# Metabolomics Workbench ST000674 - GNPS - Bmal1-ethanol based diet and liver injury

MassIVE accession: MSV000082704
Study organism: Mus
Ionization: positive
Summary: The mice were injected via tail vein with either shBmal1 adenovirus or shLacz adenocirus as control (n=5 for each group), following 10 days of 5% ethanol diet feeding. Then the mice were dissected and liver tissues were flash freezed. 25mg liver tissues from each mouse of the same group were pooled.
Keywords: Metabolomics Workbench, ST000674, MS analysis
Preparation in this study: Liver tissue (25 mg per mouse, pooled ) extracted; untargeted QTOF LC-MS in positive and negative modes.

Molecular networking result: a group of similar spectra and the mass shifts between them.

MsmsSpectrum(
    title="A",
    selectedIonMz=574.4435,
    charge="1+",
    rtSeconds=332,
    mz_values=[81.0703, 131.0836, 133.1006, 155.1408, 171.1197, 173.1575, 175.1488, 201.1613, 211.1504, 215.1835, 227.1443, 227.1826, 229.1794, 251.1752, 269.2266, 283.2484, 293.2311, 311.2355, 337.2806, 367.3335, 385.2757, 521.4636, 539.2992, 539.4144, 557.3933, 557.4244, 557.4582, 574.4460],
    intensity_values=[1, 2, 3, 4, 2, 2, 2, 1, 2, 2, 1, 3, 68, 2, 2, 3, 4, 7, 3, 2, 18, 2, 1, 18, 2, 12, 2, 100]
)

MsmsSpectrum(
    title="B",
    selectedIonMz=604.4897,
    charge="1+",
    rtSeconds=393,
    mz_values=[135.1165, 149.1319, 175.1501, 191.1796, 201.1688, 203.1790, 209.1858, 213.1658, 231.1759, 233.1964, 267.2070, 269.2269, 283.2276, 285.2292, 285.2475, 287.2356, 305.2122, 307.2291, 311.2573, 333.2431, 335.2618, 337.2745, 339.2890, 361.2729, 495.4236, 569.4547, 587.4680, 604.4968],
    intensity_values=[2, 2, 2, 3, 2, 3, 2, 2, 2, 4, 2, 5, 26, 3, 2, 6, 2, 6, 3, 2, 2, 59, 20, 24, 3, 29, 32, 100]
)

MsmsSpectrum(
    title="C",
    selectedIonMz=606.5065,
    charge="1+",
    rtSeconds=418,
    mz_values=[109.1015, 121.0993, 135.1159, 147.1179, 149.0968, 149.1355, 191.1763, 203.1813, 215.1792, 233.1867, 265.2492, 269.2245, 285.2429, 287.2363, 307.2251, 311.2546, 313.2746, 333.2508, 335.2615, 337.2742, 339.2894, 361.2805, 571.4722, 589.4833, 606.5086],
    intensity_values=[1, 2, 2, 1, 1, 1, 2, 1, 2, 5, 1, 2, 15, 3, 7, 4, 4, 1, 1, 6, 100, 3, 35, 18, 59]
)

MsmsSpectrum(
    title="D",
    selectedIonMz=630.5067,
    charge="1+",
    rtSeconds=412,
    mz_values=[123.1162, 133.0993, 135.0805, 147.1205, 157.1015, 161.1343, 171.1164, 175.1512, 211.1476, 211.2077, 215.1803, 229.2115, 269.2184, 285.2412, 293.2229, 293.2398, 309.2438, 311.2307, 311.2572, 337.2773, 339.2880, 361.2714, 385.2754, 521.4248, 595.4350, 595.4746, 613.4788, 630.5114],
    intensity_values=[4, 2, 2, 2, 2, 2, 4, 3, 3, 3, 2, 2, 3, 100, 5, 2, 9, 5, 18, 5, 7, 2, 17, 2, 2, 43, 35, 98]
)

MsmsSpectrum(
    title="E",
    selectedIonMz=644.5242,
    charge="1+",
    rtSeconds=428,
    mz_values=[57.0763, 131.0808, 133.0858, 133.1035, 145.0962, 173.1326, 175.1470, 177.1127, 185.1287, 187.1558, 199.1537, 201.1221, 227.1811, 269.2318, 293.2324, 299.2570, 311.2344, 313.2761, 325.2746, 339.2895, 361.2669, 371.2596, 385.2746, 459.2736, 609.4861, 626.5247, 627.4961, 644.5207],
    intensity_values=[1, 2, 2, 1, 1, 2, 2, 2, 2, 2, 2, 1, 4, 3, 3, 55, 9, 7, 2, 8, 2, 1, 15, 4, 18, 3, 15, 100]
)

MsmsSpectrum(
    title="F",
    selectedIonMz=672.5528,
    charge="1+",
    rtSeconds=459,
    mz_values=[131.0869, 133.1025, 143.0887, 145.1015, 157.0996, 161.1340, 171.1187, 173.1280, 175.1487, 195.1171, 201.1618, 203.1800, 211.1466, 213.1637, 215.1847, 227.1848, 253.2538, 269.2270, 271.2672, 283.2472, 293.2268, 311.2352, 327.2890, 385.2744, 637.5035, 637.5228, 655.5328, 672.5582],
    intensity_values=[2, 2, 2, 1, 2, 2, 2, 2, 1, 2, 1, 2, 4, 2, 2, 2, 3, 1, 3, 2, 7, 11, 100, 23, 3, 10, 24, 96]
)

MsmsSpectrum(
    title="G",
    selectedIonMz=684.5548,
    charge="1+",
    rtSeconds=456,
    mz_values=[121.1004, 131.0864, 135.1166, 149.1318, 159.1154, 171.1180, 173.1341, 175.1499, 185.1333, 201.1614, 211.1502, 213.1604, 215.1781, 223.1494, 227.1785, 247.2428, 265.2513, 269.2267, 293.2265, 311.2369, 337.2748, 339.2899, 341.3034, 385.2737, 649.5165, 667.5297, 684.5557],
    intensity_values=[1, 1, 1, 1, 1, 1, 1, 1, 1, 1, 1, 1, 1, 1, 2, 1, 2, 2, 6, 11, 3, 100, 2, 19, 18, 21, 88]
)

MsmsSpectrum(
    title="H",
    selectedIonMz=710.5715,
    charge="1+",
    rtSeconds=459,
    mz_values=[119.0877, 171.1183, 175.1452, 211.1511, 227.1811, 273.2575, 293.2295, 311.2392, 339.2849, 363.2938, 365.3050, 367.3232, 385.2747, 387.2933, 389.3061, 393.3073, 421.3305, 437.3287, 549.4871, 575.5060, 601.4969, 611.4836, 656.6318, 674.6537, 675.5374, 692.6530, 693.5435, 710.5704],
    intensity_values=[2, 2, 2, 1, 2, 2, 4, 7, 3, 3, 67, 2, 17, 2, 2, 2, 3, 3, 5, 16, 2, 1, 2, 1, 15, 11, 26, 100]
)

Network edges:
G vs F: delta m/z 12.0020, +C
G vs A: delta m/z 110.1113, +C8H14
G vs C: delta m/z 78.0483, +C6H6
G vs D: delta m/z 54.0482, +C4H6
H vs G: delta m/z 26.0167, +C2H2
G vs E: delta m/z 40.0306, +C3H4
C vs B: delta m/z 2.0167, +H2

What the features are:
G: Peaks explained: 667.5297 C43H71O5+, 339.2899 C21H39O3+. Likely formula C43H70O5 ([M+NH4]+, ion C43H74NO5+). Likely class: Glycerolipids.
F: Lipid: DG 17:0_22:6 (C42H70O5, [M+NH4]+). Double-bond positions are not determined.
A: DG 10:0_22:6, C35H56O5, [M+NH4]+; diacylglycerol by its class-specific fragments. Double-bond positions are not determined.
C: [M+NH4]+ of DG 16:3_18:1, C37H64O5 (rule-based lipid annotation). Double-bond positions are not determined.
D: Level 3: DG 14:0_22:6 | C39H64O5 | [M+NH4]+. Chain lengths come from the fragments; sn-positions and double-bond positions are open.
H: diacylglycerol; DG 20:2_22:6; C45H72O5; [M+NH4]+. Chain lengths come from the fragments; sn-positions and double-bond positions are open.
E: Head-group and chain ions give diacylglycerol: DG 15:0_22:6, C40H66O5, [M+NH4]+.
B: Fragments: 587.4680 C37H63O5+, 569.4547 C37H61O4+, 337.2745 C21H37O3+. DG 34:5, C37H62O5, [M+NH4]+; diacylglycerol by its class-specific fragments. Sum composition; the individual chains are not resolved.
